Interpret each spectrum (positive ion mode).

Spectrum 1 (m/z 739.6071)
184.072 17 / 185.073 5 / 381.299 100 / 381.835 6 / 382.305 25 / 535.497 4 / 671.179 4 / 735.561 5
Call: The ion is C42H84NaO8+. Estimated probability 0.96. Eluted at 649 s.

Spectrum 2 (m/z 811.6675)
124.997 4 <C4HN2O3+> / 146.116 5 <C7H16NO2+> / 146.994 7 / 152.137 6 / 184.073 100 <C5H15NO4P+> / 185.078 12 / 185.103 7 <C5H18N2O3P+> / 286.236 7 <C16H32NO3+> / 365.414 7 <C26H53+> / 493.969 7 / 625.520 5 / 627.555 6 / 629.558 6 / 746.740 4 / 808.582 8 / 811.665 21 <C47H92N2O6P+ (precursor)>
Call: sphingomyelin; SM 42:3;O2; C47H91N2O6P; [M+H]+. Only the total of carbons and double bonds is known. Eluted at 649 s.

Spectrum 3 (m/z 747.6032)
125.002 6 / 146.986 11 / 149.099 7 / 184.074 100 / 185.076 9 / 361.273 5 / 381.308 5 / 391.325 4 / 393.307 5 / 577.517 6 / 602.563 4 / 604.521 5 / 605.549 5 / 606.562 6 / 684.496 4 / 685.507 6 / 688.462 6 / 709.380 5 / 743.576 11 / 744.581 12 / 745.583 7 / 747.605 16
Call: Unknown. Eluted at 646 s.

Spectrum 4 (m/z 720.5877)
76.969 6 / 184.073 100 <C5H15NO4P+> / 185.077 5 / 226.952 8 / 382.307 6 / 531.806 7 / 542.486 16 / 578.548 5 / 666.476 6 / 676.263 4 / 685.423 9 / 717.557 5 / 718.439 6 / 720.587 41 <C40H83NO7P+ (precursor)>
Call: ether phosphatidylcholine; PC O-32:0; C40H82NO7P; [M+H]+. Eluted at 640 s.

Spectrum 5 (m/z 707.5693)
268.295 4 / 280.298 4 / 297.294 3 / 322.309 11 <C21H40NO+> / 340.321 20 <C21H42NO2+> / 341.322 11 <C25H41+> / 343.340 5 <C25H43+> / 420.285 3 / 447.866 3 / 530.538 3 / 548.535 13 / 549.548 9 / 564.536 17 <C36H70NO3+> / 565.540 9 / 566.550 100 <C36H72NO3+> / 566.977 3 / 567.555 34 / 568.559 12 / 569.598 3 / 664.770 3 / 705.551 6 / 707.569 27 <C38H80N2O7P+ (precursor)>
Call: [M+H]+ of PE-Cer 36:0;O3, C38H79N2O7P. Estimated probability 0.92. Eluted at 540 s.

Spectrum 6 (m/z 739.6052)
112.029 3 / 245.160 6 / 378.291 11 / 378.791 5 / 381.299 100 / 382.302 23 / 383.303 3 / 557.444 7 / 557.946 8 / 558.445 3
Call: The ion is C42H84NaO8+. Estimated probability 0.97. Eluted at 600 s.

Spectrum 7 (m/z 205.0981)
115.051 9 <C4H7N2O2+ loss of C7H6> / 117.057 9 / 118.065 41 <C8H8N+ loss of C3H5NO2> / 132.080 13 <C9H10N+ loss of C2H3NO2> / 134.956 9 / 138.965 15 / 143.074 19 / 144.084 16 / 146.060 38 <C9H8NO+ loss of C2H5NO> / 146.950 8 / 159.093 10 <C10H11N2+ loss of CH2O2> / 160.082 12 / 165.943 11 / 165.979 8 / 166.959 13 / 174.936 8 / 174.989 10 / 184.970 11 / 188.071 100 <C11H10NO2+ loss of NH3> / 189.075 10 / 190.082 10 / 202.968 8
Call: The ion is C11H13N2O2+. Estimated probability 1.00. Eluted at 114 s.
Ranked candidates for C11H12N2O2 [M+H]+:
  Tryptophan, NC(Cc1c[nH]c2ccccc12)C(=O)O 0.26
  none of these 0.74

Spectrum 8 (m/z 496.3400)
104.108 37 <C5H14NO+> / 125.003 35 / 184.073 100 <C5H15NO4P+> / 185.077 13 / 313.282 12 / 316.854 12 / 359.885 8 / 366.160 8 / 369.889 8 / 386.849 9 / 389.832 9 / 398.868 9 / 399.852 9 / 422.836 8 / 425.494 8 / 428.834 13 / 434.165 9 / 441.831 8 / 467.479 9 / 471.192 11 / 491.215 8 / 496.341 62 <C24H51NO7P+ (precursor)>
Call: Level 3: LPC 16:0 | C24H50NO7P | [M+H]+. Eluted at 403 s.

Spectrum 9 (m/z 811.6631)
125.000 8 / 134.096 7 <C9H12N+> / 146.120 8 / 146.985 6 <C4H4O4P+> / 148.005 9 / 184.074 100 / 185.077 9 / 207.998 6 / 381.296 17 / 382.303 13 / 449.280 9 <C21H42N2O6P+> / 552.542 6 / 569.972 9 / 627.522 9 <C36H72N2O4P+> / 808.523 6 / 809.571 9 / 811.670 17 <C47H92N2O6P+ (precursor)>
Call: Likely formula C47H91N2O6P ([M+H]+, ion C47H92N2O6P+). Likely class: Sphingolipids. Estimated probability 1.00. Eluted at 614 s.

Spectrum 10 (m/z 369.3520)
105.073 8 / 109.105 8 / 121.102 6 <C9H13+> / 123.117 9 <C9H15+> / 133.102 6 <C10H13+> / 134.108 9 / 135.114 11 / 147.117 22 <C11H15+> / 149.132 6 <C11H17+> / 161.131 12 <C12H17+> / 173.131 7 / 179.185 12 / 201.164 7 <C15H21+> / 215.182 8 <C16H23+> / 219.208 7 / 229.196 7 <C17H25+> / 243.211 12 <C18H27+> / 247.245 6 <C18H31+> / 257.227 8 <C19H29+> / 259.241 8 <C19H31+> / 329.246 9 / 369.353 100 <C27H45+ (precursor)>
Call: The ion is C27H45+. Estimated probability 0.95. Eluted at 647 s.

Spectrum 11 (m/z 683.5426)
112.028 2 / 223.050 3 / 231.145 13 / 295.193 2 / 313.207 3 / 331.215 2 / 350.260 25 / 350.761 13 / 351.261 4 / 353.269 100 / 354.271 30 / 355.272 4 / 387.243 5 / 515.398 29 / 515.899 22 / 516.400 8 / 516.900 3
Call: The ion is C38H76NaO8+. Estimated probability 0.99. Eluted at 553 s.

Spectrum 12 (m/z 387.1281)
192.079 11 <C14H10N+> / 205.132 12 / 219.068 6 / 221.043 17 <C15H9S+> / 222.045 4 / 250.043 6 / 295.101 6 / 296.105 5 <C21H14NO+ loss of CH5N3S> / 298.069 4 <C20H12NS+ loss of C2H7N3O> / 299.077 15 / 300.083 8 <C20H14NS+ loss of C2H5N3O> / 301.080 3 / 310.070 9 <C21H12NS+ loss of CH7N3O> / 311.077 6 / 326.062 4 <C21H12NOS+ loss of CH7N3> / 327.073 11 <C19H11N4S+ loss of C3H8O> / 328.078 30 <C21H14NOS+ loss of CH5N3> / 329.080 6 / 356.086 100 <C21H14N3OS+ loss of CH5N> / 357.091 21 / 358.084 7 / 387.128 100 <C22H19N4OS+ (precursor)>
Call: Neutral formula C22H18N4OS ([M+H]+); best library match Axitinib, SMILES CNC(=O)c1ccccc1Sc1ccc2c(C=Cc3ccccn3)[nH]nc2c1. Eluted at 236 s.

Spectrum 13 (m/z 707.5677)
177.160 10 <C8H21N2O2+> / 184.074 18 <C5H15NO4P+> / 322.307 13 <C21H40NO+> / 340.322 46 <C21H42NO2+> / 341.329 22 / 353.268 17 / 379.281 28 / 380.287 7 / 526.339 9 / 546.521 8 / 548.540 18 <C36H70NO2+> / 549.547 15 / 564.535 27 <C36H70NO3+> / 565.543 9 / 566.550 100 <C36H72NO3+> / 567.552 53 / 568.562 19 / 569.565 8 / 653.124 8 / 672.427 10 / 672.937 7 / 707.569 25 <C38H80N2O7P+ (precursor)>
Call: The ion is C38H80N2O7P+. Estimated probability 0.96. Eluted at 570 s.

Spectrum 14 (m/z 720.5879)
61.021 4 / 107.089 5 / 125.002 7 / 139.035 4 / 146.980 5 / 184.074 100 <C5H15NO4P+> / 185.078 11 / 223.048 4 / 295.191 6 <C17H27O4+> / 351.745 4 / 362.379 4 / 365.309 4 / 381.298 7 <C23H41O4+> / 438.504 4 / 542.421 4 / 542.499 4 / 543.424 8 / 557.443 5 / 666.480 6 / 685.438 8 / 718.575 5 / 720.586 38 <C40H83NO7P+ (precursor)>
Call: Likely formula C40H82NO7P ([M+H]+, ion C40H83NO7P+). Likely class: Glycerophospholipids. Estimated probability 0.93. Eluted at 607 s.

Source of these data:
MS platform: maXis
Preparation in this study: Tooth scrapings extracted with 2:1:1 methanol-acetonitrile-water, sonicated, dried, redissolved in 80% methanol; UPLC Kinetex C18, maXis Q-TOF, positive ESI, m/z 50-2000, data-dependent MS/MS.
Method: C18 reversed-phase UPLC, maXis Q-TOF, positive ESI
Clinical group: chronic periodontitis
Time: day 14 (visit 2)
Project: Periodontitis
